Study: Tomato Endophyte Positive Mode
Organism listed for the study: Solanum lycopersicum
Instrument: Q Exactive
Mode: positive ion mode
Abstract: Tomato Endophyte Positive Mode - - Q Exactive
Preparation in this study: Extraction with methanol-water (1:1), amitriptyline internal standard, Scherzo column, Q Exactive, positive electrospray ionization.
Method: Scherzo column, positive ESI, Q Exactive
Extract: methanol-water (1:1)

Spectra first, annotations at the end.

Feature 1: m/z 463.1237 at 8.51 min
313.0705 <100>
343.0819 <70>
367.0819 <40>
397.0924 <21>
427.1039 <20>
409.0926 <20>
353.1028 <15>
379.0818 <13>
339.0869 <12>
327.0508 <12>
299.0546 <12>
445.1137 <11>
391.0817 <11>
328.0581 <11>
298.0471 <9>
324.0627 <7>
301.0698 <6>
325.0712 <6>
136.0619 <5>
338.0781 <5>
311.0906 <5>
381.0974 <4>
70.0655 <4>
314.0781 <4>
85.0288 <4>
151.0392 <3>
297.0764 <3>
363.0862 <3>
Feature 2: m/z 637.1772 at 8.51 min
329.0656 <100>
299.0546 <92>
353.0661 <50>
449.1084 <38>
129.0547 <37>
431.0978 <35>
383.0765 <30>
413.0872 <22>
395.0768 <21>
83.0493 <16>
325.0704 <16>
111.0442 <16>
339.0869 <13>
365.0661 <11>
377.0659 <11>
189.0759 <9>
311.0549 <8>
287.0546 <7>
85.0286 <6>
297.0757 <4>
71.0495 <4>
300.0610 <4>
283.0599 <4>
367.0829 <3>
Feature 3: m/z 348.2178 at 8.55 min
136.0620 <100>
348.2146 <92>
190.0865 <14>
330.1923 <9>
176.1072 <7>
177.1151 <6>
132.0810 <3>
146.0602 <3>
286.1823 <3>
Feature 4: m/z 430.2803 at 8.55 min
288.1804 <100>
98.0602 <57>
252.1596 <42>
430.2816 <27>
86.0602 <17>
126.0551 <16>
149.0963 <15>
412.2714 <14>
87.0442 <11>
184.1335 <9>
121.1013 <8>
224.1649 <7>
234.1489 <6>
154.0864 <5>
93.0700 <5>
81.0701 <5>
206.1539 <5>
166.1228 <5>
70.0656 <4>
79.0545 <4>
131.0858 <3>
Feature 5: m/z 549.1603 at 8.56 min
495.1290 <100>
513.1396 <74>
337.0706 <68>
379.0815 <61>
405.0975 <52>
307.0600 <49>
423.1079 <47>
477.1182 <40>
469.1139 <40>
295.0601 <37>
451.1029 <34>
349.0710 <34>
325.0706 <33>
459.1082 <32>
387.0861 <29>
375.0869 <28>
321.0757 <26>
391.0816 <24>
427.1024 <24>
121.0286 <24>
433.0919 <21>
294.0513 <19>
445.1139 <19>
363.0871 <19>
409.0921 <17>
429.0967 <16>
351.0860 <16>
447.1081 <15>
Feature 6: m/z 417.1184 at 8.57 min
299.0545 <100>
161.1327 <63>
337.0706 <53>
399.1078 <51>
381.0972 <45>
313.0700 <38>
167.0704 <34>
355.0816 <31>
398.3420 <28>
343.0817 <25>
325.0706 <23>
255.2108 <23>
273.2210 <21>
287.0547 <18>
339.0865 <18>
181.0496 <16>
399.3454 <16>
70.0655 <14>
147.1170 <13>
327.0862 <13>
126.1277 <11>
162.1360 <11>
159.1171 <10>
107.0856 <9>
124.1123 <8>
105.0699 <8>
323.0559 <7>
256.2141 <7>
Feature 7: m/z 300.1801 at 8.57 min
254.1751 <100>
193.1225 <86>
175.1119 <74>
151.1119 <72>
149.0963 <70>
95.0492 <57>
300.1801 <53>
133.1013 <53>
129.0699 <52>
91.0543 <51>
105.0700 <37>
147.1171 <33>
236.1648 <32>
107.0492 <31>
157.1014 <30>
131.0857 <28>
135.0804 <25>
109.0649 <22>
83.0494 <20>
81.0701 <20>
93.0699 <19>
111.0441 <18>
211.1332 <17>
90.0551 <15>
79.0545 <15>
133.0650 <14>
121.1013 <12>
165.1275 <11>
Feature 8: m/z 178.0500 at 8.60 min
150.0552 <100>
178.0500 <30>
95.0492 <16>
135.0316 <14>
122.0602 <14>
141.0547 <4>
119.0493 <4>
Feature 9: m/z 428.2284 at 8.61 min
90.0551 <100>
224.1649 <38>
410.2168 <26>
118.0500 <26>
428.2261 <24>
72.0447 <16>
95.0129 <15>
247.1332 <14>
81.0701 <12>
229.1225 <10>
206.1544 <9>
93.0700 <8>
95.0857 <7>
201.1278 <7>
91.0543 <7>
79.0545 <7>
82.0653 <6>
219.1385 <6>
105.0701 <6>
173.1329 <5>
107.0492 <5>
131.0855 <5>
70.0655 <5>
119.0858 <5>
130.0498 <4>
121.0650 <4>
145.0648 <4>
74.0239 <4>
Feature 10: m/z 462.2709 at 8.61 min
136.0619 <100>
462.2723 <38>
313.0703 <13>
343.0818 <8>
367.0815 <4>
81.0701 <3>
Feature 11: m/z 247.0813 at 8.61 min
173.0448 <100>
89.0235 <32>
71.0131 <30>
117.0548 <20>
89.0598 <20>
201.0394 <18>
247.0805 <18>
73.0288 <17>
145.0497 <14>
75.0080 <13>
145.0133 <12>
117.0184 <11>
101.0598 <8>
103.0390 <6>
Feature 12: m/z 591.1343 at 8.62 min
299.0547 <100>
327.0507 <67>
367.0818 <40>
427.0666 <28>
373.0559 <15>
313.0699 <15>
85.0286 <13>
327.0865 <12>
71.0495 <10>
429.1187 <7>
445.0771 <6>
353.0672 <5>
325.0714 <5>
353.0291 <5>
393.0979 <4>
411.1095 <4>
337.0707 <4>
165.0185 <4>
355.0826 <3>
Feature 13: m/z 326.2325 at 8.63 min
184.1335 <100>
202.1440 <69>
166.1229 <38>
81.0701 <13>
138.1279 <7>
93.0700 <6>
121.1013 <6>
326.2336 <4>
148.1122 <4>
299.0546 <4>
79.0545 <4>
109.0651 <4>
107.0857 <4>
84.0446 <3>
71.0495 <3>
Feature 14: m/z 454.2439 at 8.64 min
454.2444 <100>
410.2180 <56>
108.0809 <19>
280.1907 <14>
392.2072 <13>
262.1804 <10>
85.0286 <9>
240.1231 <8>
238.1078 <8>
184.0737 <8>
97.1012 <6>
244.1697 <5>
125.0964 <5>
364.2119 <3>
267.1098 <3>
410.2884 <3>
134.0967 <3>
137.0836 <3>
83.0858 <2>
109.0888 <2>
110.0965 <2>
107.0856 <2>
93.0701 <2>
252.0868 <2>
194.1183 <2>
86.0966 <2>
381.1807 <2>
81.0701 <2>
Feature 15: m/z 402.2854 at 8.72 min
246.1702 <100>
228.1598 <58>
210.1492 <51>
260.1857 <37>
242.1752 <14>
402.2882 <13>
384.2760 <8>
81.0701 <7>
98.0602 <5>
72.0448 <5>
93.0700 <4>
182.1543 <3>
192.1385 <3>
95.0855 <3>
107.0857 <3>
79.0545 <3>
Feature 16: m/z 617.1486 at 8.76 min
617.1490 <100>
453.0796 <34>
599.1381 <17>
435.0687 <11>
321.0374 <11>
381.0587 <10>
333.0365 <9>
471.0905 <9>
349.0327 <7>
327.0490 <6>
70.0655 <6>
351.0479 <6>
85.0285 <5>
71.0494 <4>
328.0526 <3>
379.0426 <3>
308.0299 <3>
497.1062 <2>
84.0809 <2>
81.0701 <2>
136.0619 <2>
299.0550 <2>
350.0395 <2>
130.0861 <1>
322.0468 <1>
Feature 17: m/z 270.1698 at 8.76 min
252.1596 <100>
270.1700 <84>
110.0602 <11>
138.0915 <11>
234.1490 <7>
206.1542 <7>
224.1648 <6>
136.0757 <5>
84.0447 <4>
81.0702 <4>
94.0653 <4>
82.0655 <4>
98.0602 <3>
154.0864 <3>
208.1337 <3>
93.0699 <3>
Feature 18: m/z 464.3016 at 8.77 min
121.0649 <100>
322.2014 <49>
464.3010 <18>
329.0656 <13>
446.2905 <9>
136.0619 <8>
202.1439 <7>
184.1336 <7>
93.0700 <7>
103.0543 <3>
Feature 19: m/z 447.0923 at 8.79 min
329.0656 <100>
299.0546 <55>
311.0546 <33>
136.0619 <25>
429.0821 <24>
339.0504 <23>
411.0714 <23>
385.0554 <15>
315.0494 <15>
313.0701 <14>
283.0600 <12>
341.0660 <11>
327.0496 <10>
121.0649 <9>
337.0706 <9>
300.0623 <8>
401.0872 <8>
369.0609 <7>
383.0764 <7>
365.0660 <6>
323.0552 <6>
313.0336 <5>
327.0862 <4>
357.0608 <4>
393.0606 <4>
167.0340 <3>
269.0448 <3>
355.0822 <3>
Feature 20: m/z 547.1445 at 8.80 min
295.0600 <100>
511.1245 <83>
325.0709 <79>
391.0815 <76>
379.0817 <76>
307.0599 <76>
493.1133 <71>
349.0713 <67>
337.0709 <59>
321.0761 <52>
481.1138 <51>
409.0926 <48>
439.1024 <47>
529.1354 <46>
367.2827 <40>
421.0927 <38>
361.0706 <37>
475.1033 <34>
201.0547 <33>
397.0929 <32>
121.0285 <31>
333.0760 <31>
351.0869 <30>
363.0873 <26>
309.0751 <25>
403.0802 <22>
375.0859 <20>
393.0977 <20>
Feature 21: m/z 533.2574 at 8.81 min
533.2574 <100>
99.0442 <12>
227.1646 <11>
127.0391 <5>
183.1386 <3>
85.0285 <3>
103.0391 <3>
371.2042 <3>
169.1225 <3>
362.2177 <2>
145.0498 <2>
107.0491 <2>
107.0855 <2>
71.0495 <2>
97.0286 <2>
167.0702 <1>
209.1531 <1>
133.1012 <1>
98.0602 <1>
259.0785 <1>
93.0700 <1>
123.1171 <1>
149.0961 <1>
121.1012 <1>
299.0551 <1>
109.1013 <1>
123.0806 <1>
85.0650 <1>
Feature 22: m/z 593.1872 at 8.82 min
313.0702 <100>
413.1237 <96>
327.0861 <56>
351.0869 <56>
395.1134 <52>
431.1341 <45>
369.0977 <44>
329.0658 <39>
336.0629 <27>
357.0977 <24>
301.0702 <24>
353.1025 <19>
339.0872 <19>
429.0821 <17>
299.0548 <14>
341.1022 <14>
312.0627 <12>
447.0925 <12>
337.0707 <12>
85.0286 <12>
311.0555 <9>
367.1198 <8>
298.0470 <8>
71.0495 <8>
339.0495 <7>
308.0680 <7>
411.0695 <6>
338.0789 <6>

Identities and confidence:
1 (463.1237): [M+H]+, C22H22O11, c1c(-c2ccc(O)c(OC)c2)oc2cc(O)c(C3OC(CO)C(O)C(O)C3O)c(O)c2c1=O, Isoscoparin [level 2]. Belongs to Phenylpropanoids and polyketides / Flavonoids.
Assigned peaks: m/z 85.0288 C4H5O2+; m/z 151.0392 C8H7O3+; m/z 297.0764 C17H13O5+; m/z 301.0698 C16H13O6+ (piece *c1c(O)cc2oc(-c3ccc(O)c(OC)c3)cc(=O)c2c1O); m/z 311.0906 C18H15O5+; m/z 313.0705 C17H13O6+; m/z 325.0712 C18H13O6+; m/z 328.0581 C17H12O7+•; m/z 339.0869 C19H15O6+; m/z 343.0819 C18H15O7+; m/z 353.1028 C20H17O6+; m/z 363.0862 C21H15O6+; m/z 367.0819 C20H15O7+; m/z 379.0818 C21H15O7+; m/z 381.0974 C21H17O7+; m/z 391.0817 C22H15O7+; m/z 397.0924 C21H17O8+; m/z 409.0926 C22H17O8+; m/z 427.1039 C22H19O9+; m/z 445.1137 C22H21O10+
2 (637.1772): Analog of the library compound (O=c1cc(-c2ccc(O)c(O)c2)oc2c(C3OC(CO)C(O)C(O)C3OC3OC(CO)C(O)C(O)C3O)c(O)cc(O)c12); mass difference +26.0157, +C2H2. 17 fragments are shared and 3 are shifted. Ion C29H33O16+, neutral C29H32O16. The scaffold is a hypothesis.
Assigned peaks: m/z 85.0286 C4H5O2+; m/z 111.0442 C6H7O2+; m/z 283.0599 C16H11O5+; m/z 287.0546 C15H11O6+; m/z 297.0757 C17H13O5+; m/z 299.0546 C16H11O6+; m/z 311.0549 C17H11O6+; m/z 325.0704 C18H13O6+; m/z 329.0656 C17H13O7+; m/z 339.0869 C19H15O6+; m/z 353.0661 C19H13O7+; m/z 365.0661 C20H13O7+; m/z 367.0829 C20H15O7+; m/z 383.0765 C20H15O8+; m/z 395.0768 C21H15O8+; m/z 413.0872 C21H17O9+; m/z 431.0978 C21H19O10+; m/z 449.1084 C21H21O11+
3 (348.2178): No annotation.
4 (430.2803): Likely formula C22H39NO7 ([M+H]+, ion C22H40NO7+).
Assigned peaks: m/z 70.0656 C4H8N+; m/z 81.0701 C6H9+; m/z 86.0602 C4H8NO+; m/z 87.0442 C4H7O2+; m/z 93.0700 C7H9+; m/z 98.0602 C5H8NO+; m/z 121.1013 C9H13+; m/z 126.0551 C6H8NO2+; m/z 149.0963 C10H13O+; m/z 154.0864 C8H12NO2+; m/z 166.1228 C10H16NO+; m/z 184.1335 C10H18NO2+; m/z 206.1539 C13H20NO+; m/z 224.1649 C13H22NO2+; m/z 234.1489 C14H20NO2+; m/z 252.1596 C14H22NO3+; m/z 288.1804 C14H26NO5+; m/z 412.2714 C22H38NO6+; m/z 430.2816 precursor
5 (549.1603): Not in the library, but it fragments like Isoviolanthin (CC1OC(c2c(O)c(C3OC(CO)C(O)C(O)C3O)c3oc(-c4ccc(O)cc4)cc(=O)c3c2O)C(O)C(O)C1O) offset by -30.0106 = -CH2O. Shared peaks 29, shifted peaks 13. Ion C26H29O13+, neutral C26H28O13. The formula is firmer than the structure.
Assigned peaks: m/z 121.0286 C7H5O2+; m/z 294.0513 C17H10O5+•; m/z 295.0601 C17H11O5+; m/z 307.0600 C18H11O5+; m/z 321.0757 C19H13O5+; m/z 325.0706 C18H13O6+; m/z 337.0706 C19H13O6+; m/z 351.0860 C20H15O6+; m/z 387.0861 C23H15O6+; m/z 405.0975 C23H17O7+; m/z 423.1079 C23H19O8+; m/z 427.1024 C22H19O9+; m/z 429.0967 C25H17O7+; m/z 433.0919 C24H17O8+; m/z 445.1139 C22H21O10+; m/z 447.1081 C25H19O8+; m/z 451.1029 C24H19O9+; m/z 459.1082 C26H19O8+; m/z 469.1139 C24H21O10+; m/z 477.1182 C26H21O9+; m/z 495.1290 C26H23O10+; m/z 513.1396 C26H25O11+
6 (417.1184): Precursor ion composition C21H21O9+; no structure assigned.
Assigned peaks: m/z 105.0699 C8H9+; m/z 107.0856 C8H11+; m/z 147.1170 C11H15+; m/z 159.1171 C12H15+; m/z 167.0704 C9H11O3+; m/z 181.0496 C9H9O4+; m/z 287.0547 C15H11O6+; m/z 299.0545 C16H11O6+; m/z 313.0700 C17H13O6+; m/z 323.0559 C18H11O6+; m/z 325.0706 C18H13O6+; m/z 327.0862 C18H15O6+; m/z 337.0706 C19H13O6+; m/z 339.0865 C19H15O6+; m/z 343.0817 C18H15O7+; m/z 355.0816 C19H15O7+; m/z 381.0972 C21H17O7+; m/z 399.1078 C21H19O8+
7 (300.1801): Tentative composition C15H26NO5+.
Assigned peaks: m/z 79.0545 C6H7+; m/z 81.0701 C6H9+; m/z 83.0494 C5H7O+; m/z 90.0551 C3H8NO2+; m/z 91.0543 C7H7+; m/z 93.0699 C7H9+; m/z 95.0492 C6H7O+; m/z 105.0700 C8H9+; m/z 107.0492 C7H7O+; m/z 109.0649 C7H9O+; m/z 111.0441 C6H7O2+; m/z 121.1013 C9H13+; m/z 129.0699 C10H9+; m/z 131.0857 C10H11+; m/z 133.0650 C9H9O+; m/z 133.1013 C10H13+; m/z 135.0804 C9H11O+; m/z 147.1171 C11H15+; m/z 149.0963 C10H13O+; m/z 151.1119 C10H15O+; m/z 157.1014 C12H13+; m/z 165.1275 C11H17O+; m/z 175.1119 C12H15O+; m/z 193.1225 C12H17O2+; m/z 211.1332 C12H19O3+; m/z 236.1648 C14H22NO2+; m/z 254.1751 C14H24NO3+; m/z 300.1801 precursor
8 (178.0500): Likely formula C9H7NO3 ([M+H]+, ion C9H8NO3+). (p = 0.81).
Assigned peaks: m/z 95.0492 C6H7O+; m/z 122.0602 C7H8NO+; m/z 135.0316 C7H5NO2+•; m/z 150.0552 C8H8NO2+; m/z 178.0500 precursor
Possible structures for C9H7NO3 [M+H]+ (probability): 5-Methoxyisatin, COc1ccc2c(c1)C(=O)C(=O)N2 (18%); other (82%)
9 (428.2284): Tentative composition C21H34NO8+.
Assigned peaks: m/z 70.0655 C4H8N+; m/z 72.0447 C3H6NO+; m/z 79.0545 C6H7+; m/z 81.0701 C6H9+; m/z 82.0653 C5H8N+; m/z 90.0551 C3H8NO2+; m/z 91.0543 C7H7+; m/z 93.0700 C7H9+; m/z 95.0129 C5H3O2+; m/z 95.0857 C7H11+; m/z 105.0701 C8H9+; m/z 107.0492 C7H7O+; m/z 118.0500 C4H8NO3+; m/z 119.0858 C9H11+; m/z 121.0650 C8H9O+; m/z 130.0498 C5H8NO3+; m/z 131.0855 C10H11+; m/z 173.1329 C13H17+; m/z 201.1278 C14H17O+; m/z 206.1544 C13H20NO+; m/z 219.1385 C14H19O2+; m/z 224.1649 C13H22NO2+; m/z 229.1225 C15H17O2+; m/z 247.1332 C15H19O3+; m/z 410.2168 C21H32NO7+; m/z 428.2261 precursor
10 (462.2709): Unknown.
11 (247.0813): Likely formula C10H14O7 ([M+H]+, ion C10H15O7+). (p = 0.83).
Assigned peaks: m/z 71.0131 C3H3O2+; m/z 73.0288 C3H5O2+; m/z 75.0080 C2H3O3+; m/z 89.0235 C3H5O3+; m/z 89.0598 C4H9O2+; m/z 101.0598 C5H9O2+; m/z 103.0390 C4H7O3+; m/z 117.0184 C4H5O4+; m/z 117.0548 C5H9O3+; m/z 145.0133 C5H5O5+; m/z 145.0497 C6H9O4+; m/z 173.0448 C7H9O5+; m/z 201.0394 C8H9O6+; m/z 247.0805 precursor
Possible structures for C10H14O7 [M+H]+ (probability): diethyl 5-oxo-1,4-dioxane-2,3-dicarboxylate, CCOC(=O)C1OCC(=O)OC1C(=O)OCC (14%); other (86%)
12 (591.1343): Likely formula C27H26O15 ([M+H]+, ion C27H27O15+). (p = 0.94).
Assigned peaks: m/z 71.0495 C4H7O+; m/z 85.0286 C4H5O2+; m/z 299.0547 C16H11O6+; m/z 313.0699 C17H13O6+; m/z 325.0714 C18H13O6+; m/z 327.0507 C17H11O7+; m/z 327.0865 C18H15O6+; m/z 353.0672 C19H13O7+; m/z 367.0818 C20H15O7+; m/z 373.0559 C18H13O9+; m/z 393.0979 C22H17O7+; m/z 411.1095 C22H19O8+; m/z 427.0666 C21H15O10+; m/z 429.1187 C22H21O9+; m/z 445.0771 C21H17O11+
13 (326.2325): The ion is C18H32NO4+. (p = 0.99).
Assigned peaks: m/z 81.0701 C6H9+; m/z 93.0700 C7H9+; m/z 121.1013 C9H13+; m/z 138.1279 C9H16N+; m/z 148.1122 C10H14N+; m/z 166.1229 C10H16NO+; m/z 184.1335 C10H18NO2+; m/z 202.1440 C10H20NO3+; m/z 326.2336 precursor
14 (454.2439): The ion is C23H36NO8+.
Assigned peaks: m/z 83.0858 C6H11+; m/z 85.0286 C4H5O2+; m/z 97.1012 C7H13+; m/z 107.0856 C8H11+; m/z 108.0809 C7H10N+; m/z 110.0965 C7H12N+; m/z 125.0964 C8H13O+; m/z 134.0967 C9H12N+; m/z 184.0737 C9H12O4+•; m/z 238.1078 C12H16NO4+; m/z 240.1231 C12H18NO4+; m/z 244.1697 C16H22NO+; m/z 262.1804 C16H24NO2+; m/z 280.1907 C16H26NO3+; m/z 364.2119 C20H30NO5+; m/z 392.2072 C21H30NO6+; m/z 410.2180 C21H32NO7+; m/z 454.2444 precursor
15 (402.2854): Tentative composition C21H40NO6+. This ion alone may not settle the call.
Assigned peaks: m/z 72.0448 C3H6NO+; m/z 81.0701 C6H9+; m/z 98.0602 C5H8NO+; m/z 210.1492 C12H20NO2+; m/z 228.1598 C12H22NO3+; m/z 242.1752 C13H24NO3+; m/z 246.1702 C12H24NO4+; m/z 260.1857 C13H26NO4+; m/z 384.2760 C21H38NO5+; m/z 402.2882 precursor
16 (617.1486): Formula only (level 4): C22H25FN6O14, [M+H]+.
Assigned peaks: m/z 70.0655 C4H8N+; m/z 71.0494 C4H7O+; m/z 81.0701 C6H9+; m/z 84.0809 C5H10N+; m/z 85.0285 C4H5O2+; m/z 136.0619 C5H6N5+; m/z 599.1381 C22H24FN6O13+; m/z 617.1490 precursor
17 (270.1698): The ion is C14H24NO4+.
Assigned peaks: m/z 81.0702 C6H9+; m/z 84.0447 C4H6NO+; m/z 110.0602 C6H8NO+; m/z 136.0757 C8H10NO+; m/z 138.0915 C8H12NO+; m/z 206.1542 C13H20NO+; m/z 224.1648 C13H22NO2+; m/z 234.1490 C14H20NO2+; m/z 252.1596 C14H22NO3+; m/z 270.1700 precursor
Possible structures for C14H23NO4 [M+H]+ (probability): O=C(O)CCCCCCCC(=O)C=CC=NCCO (10%); other (90%)
18 (464.3016): The ion is C26H42NO6+. (p = 0.95).
Assigned peaks: m/z 93.0700 C7H9+; m/z 121.0649 C8H9O+; m/z 184.1336 C10H18NO2+; m/z 202.1439 C10H20NO3+; m/z 322.2014 C18H28NO4+; m/z 446.2905 C26H40NO5+; m/z 464.3010 precursor
19 (447.0923): The ion is C21H19O11+. (p = 1.00).
Assigned peaks: m/z 121.0649 C8H9O+; m/z 283.0600 C16H11O5+; m/z 299.0546 C16H11O6+; m/z 311.0546 C17H11O6+; m/z 313.0336 C16H9O7+; m/z 313.0701 C17H13O6+; m/z 315.0494 C16H11O7+; m/z 323.0552 C18H11O6+; m/z 327.0496 C17H11O7+; m/z 327.0862 C18H15O6+; m/z 329.0656 C17H13O7+; m/z 337.0706 C19H13O6+; m/z 339.0504 C18H11O7+; m/z 341.0660 C18H13O7+; m/z 365.0660 C20H13O7+; m/z 369.0609 C19H13O8+; m/z 383.0764 C20H15O8+; m/z 385.0554 C19H13O9+; m/z 401.0872 C20H17O9+; m/z 411.0714 C21H15O9+; m/z 429.0821 C21H17O10+
20 (547.1445): The ion is C26H27O13+. Class: Flavonoids. (p = 1.00).
Assigned peaks: m/z 121.0285 C7H5O2+; m/z 201.0547 C12H9O3+; m/z 295.0600 C17H11O5+; m/z 307.0599 C18H11O5+; m/z 309.0751 C18H13O5+; m/z 321.0761 C19H13O5+; m/z 325.0709 C18H13O6+; m/z 333.0760 C20H13O5+; m/z 337.0709 C19H13O6+; m/z 349.0713 C20H13O6+; m/z 351.0869 C20H15O6+; m/z 363.0873 C21H15O6+; m/z 379.0817 C21H15O7+; m/z 393.0977 C22H17O7+; m/z 397.0929 C21H17O8+; m/z 403.0802 C23H15O7+; m/z 409.0926 C22H17O8+; m/z 421.0927 C23H17O8+; m/z 439.1024 C23H19O9+; m/z 475.1033 C26H19O9+; m/z 481.1138 C25H21O10+; m/z 493.1133 C26H21O10+; m/z 511.1245 C26H23O11+; m/z 529.1354 C26H25O12+
Possible structures for C26H28O14 [M+H-H2O]+ (probability): Schaftoside, O=c1cc(-c2ccc(O)cc2)oc2c(C3OCC(O)C(O)C3O)c(O)c(C3OC(CO)C(O)C(O)C3O)c(O)c12 (15%); Isoschaftoside, O=c1cc(-c2ccc(O)cc2)oc2c(C3OC(CO)C(O)C(O)C3O)c(O)c(C3OCC(O)C(O)C3O)c(O)c12 (6%); Apigenin 6-C-glucoside 8-C-arabinoside, O=c1cc(-c2ccc(O)cc2)oc2c(C3OC(CO)C(O)C3O)c(O)c(C3OC(CO)C(O)C(O)C3O)c(O)c12 (4%); other (75%)
21 (533.2574): The ion is C25H41O12+. (p = 0.99).
Assigned peaks: m/z 71.0495 C4H7O+; m/z 85.0285 C4H5O2+; m/z 85.0650 C5H9O+; m/z 93.0700 C7H9+; m/z 97.0286 C5H5O2+; m/z 99.0442 C5H7O2+; m/z 103.0391 C4H7O3+; m/z 107.0491 C7H7O+; m/z 107.0855 C8H11+; m/z 109.1013 C8H13+; m/z 121.1012 C9H13+; m/z 123.0806 C8H11O+; m/z 123.1171 C9H15+; m/z 127.0391 C6H7O3+; m/z 133.1012 C10H13+; m/z 145.0498 C6H9O4+; m/z 149.0961 C10H13O+; m/z 167.0702 C9H11O3+; m/z 169.1225 C10H17O2+; m/z 183.1386 C11H19O2+; m/z 209.1531 C13H21O2+; m/z 227.1646 C13H23O3+; m/z 533.2574 precursor
22 (593.1872): The ion is C28H33O14+. Class: Flavonoids. (p = 1.00).
Assigned peaks: m/z 71.0495 C4H7O+; m/z 85.0286 C4H5O2+; m/z 299.0548 C16H11O6+; m/z 301.0702 C16H13O6+; m/z 311.0555 C17H11O6+; m/z 312.0627 C17H12O6+•; m/z 313.0702 C17H13O6+; m/z 327.0861 C18H15O6+; m/z 329.0658 C17H13O7+; m/z 336.0629 C19H12O6+•; m/z 337.0707 C19H13O6+; m/z 339.0495 C18H11O7+; m/z 339.0872 C19H15O6+; m/z 341.1022 C19H17O6+; m/z 351.0869 C20H15O6+; m/z 353.1025 C20H17O6+; m/z 357.0977 C19H17O7+; m/z 367.1198 C21H19O6+; m/z 369.0977 C20H17O7+; m/z 395.1134 C22H19O7+; m/z 413.1237 C22H21O8+; m/z 429.0821 C21H17O10+; m/z 431.1341 C22H23O9+; m/z 447.0925 C21H19O11+
